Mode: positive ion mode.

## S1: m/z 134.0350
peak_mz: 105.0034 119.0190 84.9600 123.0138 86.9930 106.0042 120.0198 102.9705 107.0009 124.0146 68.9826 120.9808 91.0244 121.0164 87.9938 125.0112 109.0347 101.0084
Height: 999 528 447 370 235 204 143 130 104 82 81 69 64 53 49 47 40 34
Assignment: Not annotated. RT = 1134 s

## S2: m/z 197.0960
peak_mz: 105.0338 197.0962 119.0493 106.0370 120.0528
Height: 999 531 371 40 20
ann: [C7H5O+ (loss of C7H8)] [C14H13O+ (precursor)] [C8H7O+ (loss of C6H6)] - -
Assignment: Likely formula C14H12O ([M+H]+, ion C14H13O+). RT = 1137 s

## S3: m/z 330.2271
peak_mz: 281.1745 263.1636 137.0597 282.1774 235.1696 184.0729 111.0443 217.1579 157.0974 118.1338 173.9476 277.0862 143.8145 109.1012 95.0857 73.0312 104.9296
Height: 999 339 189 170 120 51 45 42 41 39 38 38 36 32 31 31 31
ann: [C16H25O4+ (loss of CH7NO)] - [C8H9O2+] - [C15H23O2+ (loss of C2H9NO3)] - [C6H7O2+] - - - - - - - - - -
Assignment: Likely formula C17H28O5 ([M+NH4]+, ion C17H32NO5+). RT = 1140 s.
Possible structures for C17H28O5 [M+NH4]+ (probability): 0.19 COC(C)(C)CCCC(C)CC=C(C(=O)O)C(C)=CC(=O)O; 0.05 methyl 12-oxo-12-(2-oxooxolan-3-yl)dodecanoate, COC(=O)CCCCCCCCCCC(=O)C1CCOC1=O; 0.04 methyl 12-oxo-12-(5-oxooxolan-2-yl)dodecanoate, COC(=O)CCCCCCCCCCC(=O)C1CCC(=O)O1; 0.72 other

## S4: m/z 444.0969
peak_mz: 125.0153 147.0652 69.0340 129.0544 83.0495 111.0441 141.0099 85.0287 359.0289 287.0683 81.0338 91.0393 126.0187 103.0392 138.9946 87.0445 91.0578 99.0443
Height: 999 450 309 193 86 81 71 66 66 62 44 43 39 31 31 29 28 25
ann: [C7H6Cl+] [C6H11O4+] [C4H5O+] [C6H9O3+] [C5H7O+] [C6H7O2+] [C7H6ClO+] [C4H5O2+] - [C13H16ClO5+] [C5H5O+] [C3H7O3+] - - - - - -
Assignment: Likely formula C20H20Cl2O6 ([M+NH4]+, ion C20H24Cl2NO6+). RT = 1147 s.
Possible structures for C20H20Cl2O6 [M+NH4]+ (probability): 0.08 OCC(O)C1OC(c2cccc(Cl)c2)OC2COC(c3cccc(Cl)c3)OC21; 0.05 OCC1OC(c2cccc(Cl)c2)OCC(O)C2OC(c3cccc(Cl)c3)OC12; 0.05 OCC(O)C1OC(c2ccc(Cl)cc2)OC2COC(c3ccc(Cl)cc3)OC21; 0.04 OC(C1COC(c2ccc(Cl)cc2)O1)C(O)C1COC(c2ccc(Cl)cc2)O1; 0.04 OCC(O)C1OC(c2ccc(Cl)cc2)OCC2OC(c3ccc(Cl)cc3)OC21; 0.74 other

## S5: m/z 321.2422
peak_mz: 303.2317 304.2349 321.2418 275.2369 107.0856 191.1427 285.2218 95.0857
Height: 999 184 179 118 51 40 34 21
ann: [C20H31O2+ (loss of H2O)] - [C20H33O3+ (precursor)] [C19H31O+ (loss of CH2O2)] [C8H11+] [C13H19O+] - -
Assignment: Likely formula C20H32O3 ([M+H]+, ion C20H33O3+). RT = 1149 s

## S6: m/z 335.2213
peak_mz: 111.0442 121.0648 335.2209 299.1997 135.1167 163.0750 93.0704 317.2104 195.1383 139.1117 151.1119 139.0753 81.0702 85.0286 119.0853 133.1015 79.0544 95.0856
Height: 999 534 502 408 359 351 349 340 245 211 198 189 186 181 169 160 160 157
ann: [C6H7O2+] [C8H9O+] [C20H31O4+ (precursor)] - [C10H15+] [C10H11O2+] [C7H9+] - [C12H19O2+] [C9H15O+] [C10H15O+] [C8H11O2+] [C6H9+] [C4H5O2+] [C9H11+] [C10H13+] [C6H7+] [C7H11+]
Assignment: Ion formula C20H31O4+; adduct and structure open. RT = 1155 s

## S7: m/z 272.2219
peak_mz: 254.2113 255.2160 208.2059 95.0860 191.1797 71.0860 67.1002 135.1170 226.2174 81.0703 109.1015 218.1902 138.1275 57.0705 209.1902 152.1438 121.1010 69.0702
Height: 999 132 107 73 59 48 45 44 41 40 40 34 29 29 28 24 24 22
ann: [C15H28NO2+ (loss of H2O)] - [C14H26N+ (loss of CH2O2 + H2O)] [C7H11+] [C14H23+ (loss of CH7NO3)] [C5H11+] - [C10H15+] [C14H28NO+ (loss of CH2O2)] [C6H9+] [C8H13+] - - - - - - -
Assignment: Likely formula C15H29NO3 ([M+H]+, ion C15H30NO3+). RT = 1157 s.
Possible structures for C15H29NO3 [M+H]+ (probability): 0.16 15-amino-15-oxopentadecanoic acid, NC(=O)CCCCCCCCCCCCCC(=O)O (in silico); 0.84 other

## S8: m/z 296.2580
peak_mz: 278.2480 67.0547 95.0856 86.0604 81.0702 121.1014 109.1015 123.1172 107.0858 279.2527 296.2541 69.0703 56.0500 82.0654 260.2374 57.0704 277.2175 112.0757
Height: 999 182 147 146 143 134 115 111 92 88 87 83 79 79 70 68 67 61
ann: [C18H32NO+ (loss of H2O)] [C5H7+] [C7H11+] [C4H8NO+] [C6H9+] [C9H13+] [C8H13+] [C9H15+] [C8H11+] - - [C5H9+] [C3H6N+] [C5H8N+] [C18H30N+ (loss of 2 H2O)] [C4H9+] - [C6H10NO+]
Assignment: Ion formula C18H34NO2+; adduct and structure open. RT = 1158 s

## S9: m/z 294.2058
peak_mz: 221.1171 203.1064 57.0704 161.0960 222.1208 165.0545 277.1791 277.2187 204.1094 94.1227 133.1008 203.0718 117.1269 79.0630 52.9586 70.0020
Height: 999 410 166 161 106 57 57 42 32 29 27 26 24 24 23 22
ann: [C13H17O3+ (loss of C4H11N)] - [C4H9+] [C11H13O+] - [C9H9O3+] - - - - - - - - - -
Assignment: Ion formula C17H28NO3+; adduct and structure open. RT = 1167 s

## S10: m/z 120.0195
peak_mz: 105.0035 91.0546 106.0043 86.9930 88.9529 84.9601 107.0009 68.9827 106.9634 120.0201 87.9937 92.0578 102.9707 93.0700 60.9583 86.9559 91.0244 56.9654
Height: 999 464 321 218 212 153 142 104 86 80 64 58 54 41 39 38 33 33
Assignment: No confident match or formula. RT = 1167 s

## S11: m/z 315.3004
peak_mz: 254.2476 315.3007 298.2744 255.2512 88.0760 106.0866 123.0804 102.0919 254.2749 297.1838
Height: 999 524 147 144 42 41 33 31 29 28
ann: [C16H32NO+ (loss of C2H7NO)] [C18H39N2O2+ (precursor)] [C18H36NO2+ (loss of NH3)] - [C4H10NO+] [C4H12NO2+] - - - -
Assignment: Likely formula C18H38N2O2 ([M+H]+, ion C18H39N2O2+). RT = 1168 s.
Possible structures for C18H38N2O2 [M+H]+ (probability): 0.18 N-[2-(2-hydroxyethylamino)ethyl]tetradecanamide, CCCCCCCCCCCCCC(=O)NCCNCCO; 0.82 other

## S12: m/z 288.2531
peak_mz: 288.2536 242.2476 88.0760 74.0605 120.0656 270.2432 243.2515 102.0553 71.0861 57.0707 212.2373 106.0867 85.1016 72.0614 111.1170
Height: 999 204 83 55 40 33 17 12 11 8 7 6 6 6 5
ann: [C16H34NO3+ (precursor)] [C15H32NO+ (loss of CH2O2)] [C4H10NO+] [C3H8NO+] [C4H10NO3+] [C16H32NO2+ (loss of H2O)] - [C4H8NO2+] [C5H11+] - - - - - -
Assignment: Likely formula C16H33NO3 ([M+H]+, ion C16H34NO3+). Likely class: Carboxylic acids and derivatives. RT = 1173 s.
Possible structures for C16H33NO3 [M+H]+ (probability): 0.12 2-[dodecyl(2-hydroxyethyl)amino]acetic acid, CCCCCCCCCCCCN(CCO)CC(=O)O; 0.88 other

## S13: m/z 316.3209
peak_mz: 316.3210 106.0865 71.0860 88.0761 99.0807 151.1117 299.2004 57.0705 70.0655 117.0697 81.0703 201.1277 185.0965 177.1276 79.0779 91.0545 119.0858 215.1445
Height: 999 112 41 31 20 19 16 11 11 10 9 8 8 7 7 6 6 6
ann: [C19H42NO2+ (precursor)] - [C5H11+] - [C6H11O+] - - [C4H9+] - - [C6H9+] - - - - - - -
Assignment: Ion formula C19H42NO2+; adduct and structure open. RT = 1173 s

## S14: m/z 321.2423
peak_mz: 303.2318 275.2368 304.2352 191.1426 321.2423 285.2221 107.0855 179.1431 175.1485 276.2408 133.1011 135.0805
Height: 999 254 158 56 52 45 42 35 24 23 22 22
ann: [C20H31O2+ (loss of H2O)] [C19H31O+ (loss of CH2O2)] - [C13H19O+] [C20H33O3+ (precursor)] [C20H29O+ (loss of 2 H2O)] [C8H11+] - - - - -
Assignment: Likely formula C20H32O3 ([M+H]+, ion C20H33O3+). RT = 1173 s

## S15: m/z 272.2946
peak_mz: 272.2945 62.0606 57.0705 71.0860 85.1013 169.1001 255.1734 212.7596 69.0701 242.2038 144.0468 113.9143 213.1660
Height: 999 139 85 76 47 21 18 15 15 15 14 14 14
ann: [C17H38NO+ (precursor)] [C2H8NO+] [C4H9+] [C5H11+] [C6H13+] - - - [C5H9+] - - - -
Assignment: Likely formula C17H37NO ([M+H]+, ion C17H38NO+). RT = 1177 s.
Possible structures for C17H37NO [M+H]+ (probability): 0.12 CCCCCCCCCCCCCC(C)NCCO (in silico); 0.10 2-pentadecoxyethanamine, CCCCCCCCCCCCCCCOCCN; 0.78 other

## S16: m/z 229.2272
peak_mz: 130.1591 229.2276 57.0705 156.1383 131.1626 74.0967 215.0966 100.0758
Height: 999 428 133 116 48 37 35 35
ann: [C8H20N+ (loss of C5H9NO)] [C13H29N2O+ (precursor)] [C4H9+] [C9H18NO+ (loss of C4H11N)] - - - -
Assignment: Likely formula C13H28N2O ([M+H]+, ion C13H29N2O+). RT = 1178 s.
Possible structures for C13H28N2O [M+H]+ (probability): 0.28 1,1,3-tributylurea, CCCCNC(=O)N(CCCC)CCCC; 0.72 other

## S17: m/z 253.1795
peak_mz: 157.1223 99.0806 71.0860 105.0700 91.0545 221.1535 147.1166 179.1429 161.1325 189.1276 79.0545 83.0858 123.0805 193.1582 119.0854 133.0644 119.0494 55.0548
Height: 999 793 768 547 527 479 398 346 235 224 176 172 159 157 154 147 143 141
ann: [C9H17O2+ (loss of C6H8O)] [C6H11O+] [C5H11+] [C8H9+] [C7H7+] [C14H21O2+ (loss of CH4O)] [C11H15+] [C12H19O+ (loss of C3H6O2)] [C12H17+ (loss of C3H8O3)] [C13H17O+ (loss of C2H8O2)] [C6H7+] [C6H11+] [C8H11O+] [C13H21O+ (loss of C2H4O2)] [C9H11+] [C9H9O+] [C8H7O+] [C4H7+]
Assignment: Ion formula C15H25O3+; adduct and structure open. RT = 1178 s

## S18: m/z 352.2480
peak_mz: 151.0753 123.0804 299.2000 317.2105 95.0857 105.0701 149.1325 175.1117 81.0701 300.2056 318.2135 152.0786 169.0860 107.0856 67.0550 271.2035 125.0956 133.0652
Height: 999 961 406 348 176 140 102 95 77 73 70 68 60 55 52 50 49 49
ann: [C9H11O2+] [C8H11O+] - - [C7H11+] [C8H9+] [C11H17+] [C12H15O+] [C6H9+] - - - [C9H13O3+] [C8H11+] [C5H7+] - [C8H13O+] [C9H9O+]
Assignment: Likely formula C20H30O4 ([M+NH4]+, ion C20H34NO4+). RT = 1179 s

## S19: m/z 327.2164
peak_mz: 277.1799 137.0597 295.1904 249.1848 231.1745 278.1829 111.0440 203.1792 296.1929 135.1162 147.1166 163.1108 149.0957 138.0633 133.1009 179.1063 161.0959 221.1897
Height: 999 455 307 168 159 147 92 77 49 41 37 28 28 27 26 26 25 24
ann: [C17H25O3+ (loss of CH6O2)] [C8H9O2+] [C17H27O4+ (loss of CH4O)] [C16H25O2+ (loss of C2H6O3)] [C16H23O+ (loss of C2H8O4)] - [C6H7O2+] [C15H23+] - [C10H15+] - - - - - - - -
Assignment: Likely formula C18H30O5 ([M+H]+, ion C18H31O5+). RT = 1184 s.
Possible structures for C18H30O5 [M+H]+ (probability): 0.41 11-(2-methoxy-3,4-dimethyl-5-oxofuran-2-yl)undecanoic acid, COC1(CCCCCCCCCCC(=O)O)OC(=O)C(C)=C1C; 0.11 COC(=O)CCCCCCCCCCC1(O)OC(=O)C(C)=C1C; 0.48 other

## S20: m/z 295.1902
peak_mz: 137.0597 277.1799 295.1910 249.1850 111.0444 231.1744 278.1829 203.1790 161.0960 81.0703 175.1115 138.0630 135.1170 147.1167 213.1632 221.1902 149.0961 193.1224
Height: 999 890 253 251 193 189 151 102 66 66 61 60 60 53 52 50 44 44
ann: [C8H9O2+] [C17H25O3+ (loss of H2O)] [C17H27O4+ (precursor)] [C16H25O2+ (loss of CH2O2)] [C6H7O2+] [C16H23O+ (loss of CH2O2 + H2O)] - [C15H23+ (loss of C2H4O4)] [C11H13O+] [C6H9+] [C12H15O+] - [C10H15+] [C11H15+] [C16H21+ (loss of CH6O4)] [C15H25O+ (loss of C2H2O3)] [C10H13O+] [C12H17O2+]
Assignment: Ion formula C17H27O4+; adduct and structure open. RT = 1184 s

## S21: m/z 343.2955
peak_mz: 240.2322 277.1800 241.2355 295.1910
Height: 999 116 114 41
ann: [C15H30NO+] - - -
Assignment: Ion formula C19H39N2O3+; adduct and structure open. RT = 1185 s

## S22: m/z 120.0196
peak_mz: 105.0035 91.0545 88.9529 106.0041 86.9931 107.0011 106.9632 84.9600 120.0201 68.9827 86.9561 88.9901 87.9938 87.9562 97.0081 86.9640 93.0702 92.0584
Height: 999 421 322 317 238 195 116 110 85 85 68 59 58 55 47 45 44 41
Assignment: Unknown. RT = 1190 s

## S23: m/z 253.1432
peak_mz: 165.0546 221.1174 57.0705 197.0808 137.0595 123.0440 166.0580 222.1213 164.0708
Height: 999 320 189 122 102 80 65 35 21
ann: [C9H9O3+ (loss of C5H12O)] [C13H17O3+ (loss of CH4O)] [C4H9+] [C10H13O4+ (loss of C4H8)] [C8H9O2+] [C7H7O2+] - - -
Assignment: Likely formula C14H20O4 ([M+H]+, ion C14H21O4+). RT = 1195 s

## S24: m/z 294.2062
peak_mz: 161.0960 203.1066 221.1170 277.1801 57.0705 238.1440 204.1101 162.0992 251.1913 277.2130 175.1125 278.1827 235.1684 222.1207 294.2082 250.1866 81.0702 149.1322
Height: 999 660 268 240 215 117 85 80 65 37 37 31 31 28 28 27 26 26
ann: [C11H13O+] - [C13H17O3+ (loss of C4H11N)] [C17H25O3+ (loss of NH3)] [C4H9+] [C13H20NO3+ (loss of C4H8)] - - - - - - - - [C17H28NO3+ (precursor)] - - -
Assignment: Ion formula C17H28NO3+; adduct and structure open. RT = 1195 s

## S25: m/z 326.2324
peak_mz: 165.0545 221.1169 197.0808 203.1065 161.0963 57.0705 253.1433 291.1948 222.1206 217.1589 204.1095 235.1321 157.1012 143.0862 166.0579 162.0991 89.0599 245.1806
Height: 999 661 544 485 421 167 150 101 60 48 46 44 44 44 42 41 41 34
ann: [C9H9O3+] - [C10H13O4+] - [C11H13O+] [C4H9+] [C14H21O4+ (loss of C4H11N)] - - [C15H21O+] - - [C12H13+] [C11H11+] - - - -
Assignment: Likely formula C18H28O4 ([M+NH4]+, ion C18H32NO4+). RT = 1195 s

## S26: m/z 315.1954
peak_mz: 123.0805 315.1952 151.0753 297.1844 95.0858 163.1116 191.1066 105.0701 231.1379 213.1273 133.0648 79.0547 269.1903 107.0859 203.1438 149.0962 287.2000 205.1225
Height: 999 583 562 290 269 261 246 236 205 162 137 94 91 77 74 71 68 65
ann: [C8H11O+] [C20H27O3+ (precursor)] [C9H11O2+] [C20H25O2+ (loss of H2O)] [C7H11+] [C11H15O+] [C12H15O2+] [C8H9+] [C15H19O2+ (loss of C5H8O)] [C15H17O+] [C9H9O+] [C6H7+] [C19H25O+ (loss of CH2O2)] [C8H11+] [C14H19O+] [C10H13O+] - [C13H17O2+]
Assignment: Ion formula C20H27O3+; adduct and structure open. RT = 1195 s

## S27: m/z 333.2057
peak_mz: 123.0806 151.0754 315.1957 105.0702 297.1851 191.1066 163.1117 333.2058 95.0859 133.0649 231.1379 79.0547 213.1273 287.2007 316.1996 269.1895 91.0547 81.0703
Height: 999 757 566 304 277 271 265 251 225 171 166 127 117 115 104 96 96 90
ann: [C8H11O+] [C9H11O2+] [C20H27O3+ (loss of H2O)] [C8H9+] [C20H25O2+ (loss of 2 H2O)] [C12H15O2+] [C11H15O+] [C20H29O4+ (precursor)] [C7H11+] [C9H9O+] [C15H19O2+] [C6H7+] [C15H17O+] [C19H27O2+ (loss of CH2O2)] - - [C7H7+] [C6H9+]
Assignment: Ion formula C20H29O4+; adduct and structure open. RT = 1197 s

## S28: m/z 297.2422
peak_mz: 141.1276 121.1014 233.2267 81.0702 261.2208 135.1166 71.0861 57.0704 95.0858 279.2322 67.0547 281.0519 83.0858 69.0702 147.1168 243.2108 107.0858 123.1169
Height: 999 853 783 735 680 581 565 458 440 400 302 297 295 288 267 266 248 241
ann: [C9H17O+] [C9H13+] [C17H29+ (loss of CH2O2 + H2O)] [C6H9+] - [C10H15+] [C5H11+] [C4H9+] [C7H11+] [C18H31O2+ (loss of H2O)] [C5H7+] - [C6H11+] [C5H9+] [C11H15+] [C18H27+ (loss of 3 H2O)] [C8H11+] [C9H15+]
Assignment: Ion formula C18H33O3+; adduct and structure open. RT = 1200 s

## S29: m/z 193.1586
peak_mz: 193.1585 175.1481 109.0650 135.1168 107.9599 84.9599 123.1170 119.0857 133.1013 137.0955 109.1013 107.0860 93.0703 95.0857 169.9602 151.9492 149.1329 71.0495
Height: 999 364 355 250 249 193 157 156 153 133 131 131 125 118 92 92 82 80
ann: [C13H21O+ (precursor)] [C13H19+ (loss of H2O)] [C7H9O+ (loss of C6H12)] [C10H15+ (loss of C3H6O)] - - [C9H15+ (loss of C4H6O)] [C9H11+ (loss of C4H10O)] [C10H13+ (loss of C3H8O)] [C9H13O+ (loss of C4H8)] [C8H13+ (loss of C5H8O)] [C8H11+ (loss of C5H10O)] [C7H9+] [C7H11+ (loss of C6H10O)] - - [C11H17+ (loss of C2H4O)] [C4H7O+]
Assignment: Ion formula C13H21O+; adduct and structure open. RT = 1200 s

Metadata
Organism or sample type: Pavona decussata
Instrument: ThermoTM Q-ExactiveTM mass spectrometer
Preparation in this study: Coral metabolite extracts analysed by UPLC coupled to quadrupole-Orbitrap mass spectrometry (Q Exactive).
Material: coral
Study: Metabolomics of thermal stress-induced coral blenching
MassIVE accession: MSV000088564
